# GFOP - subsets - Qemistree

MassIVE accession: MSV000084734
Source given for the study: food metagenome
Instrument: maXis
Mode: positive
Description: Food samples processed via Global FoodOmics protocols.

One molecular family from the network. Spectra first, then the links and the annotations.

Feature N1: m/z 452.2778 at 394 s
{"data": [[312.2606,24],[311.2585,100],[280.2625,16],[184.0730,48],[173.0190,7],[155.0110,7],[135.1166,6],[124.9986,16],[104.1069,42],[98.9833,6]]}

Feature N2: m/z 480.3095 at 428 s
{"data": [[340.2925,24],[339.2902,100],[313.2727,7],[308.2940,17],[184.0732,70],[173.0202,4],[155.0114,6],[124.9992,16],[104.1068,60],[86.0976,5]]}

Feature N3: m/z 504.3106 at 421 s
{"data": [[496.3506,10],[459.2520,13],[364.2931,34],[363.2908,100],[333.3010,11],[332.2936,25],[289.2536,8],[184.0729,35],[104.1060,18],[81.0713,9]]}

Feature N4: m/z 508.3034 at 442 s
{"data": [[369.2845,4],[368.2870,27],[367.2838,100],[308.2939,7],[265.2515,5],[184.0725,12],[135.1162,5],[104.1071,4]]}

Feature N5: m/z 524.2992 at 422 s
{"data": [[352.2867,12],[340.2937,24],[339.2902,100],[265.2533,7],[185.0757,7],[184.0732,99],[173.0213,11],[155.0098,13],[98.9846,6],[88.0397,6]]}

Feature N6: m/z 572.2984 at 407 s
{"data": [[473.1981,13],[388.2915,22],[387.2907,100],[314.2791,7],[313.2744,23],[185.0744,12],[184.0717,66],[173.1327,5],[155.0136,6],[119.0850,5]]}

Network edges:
N2 to N5: +43.9897, +CO2
N5 to N6: +47.9992, +C4
N1 to N2: +28.0317, +C2H4
N2 to N4: +27.9939, +CO
N2 to N3: +24.0011, +C2

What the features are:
N5: Peaks explained: 352.2867 C21H38NO3+, 339.2902 C21H39O3+, 265.2533 C18H33O+, 184.0732 C5H15NO4P+, 173.0213 C3H10O6P+, 155.0098 C3H8O5P+. [M+H]+ of LPS 18:1, C24H46NO9P. (p = 0.99)
N2: Fragments: 339.2902 C21H39O3+, 313.2727 C19H37O3+, 308.2940 C20H38NO+, 184.0732 C5H15NO4P+, 124.9992 C2H6O4P+, 104.1068 C5H14NO+. Composition C23H47NO7P+; not identified further. (p = 1.00)
N6: Composition C28H47NO9P+; not identified further. Class: Glycerophospholipids.
N1: Composition C21H43NO7P+; not identified further. Class: Glycerophospholipids.
N4: Composition C24H47NO8P+; not identified further.
N3: Composition C25H47NO7P+; not identified further.
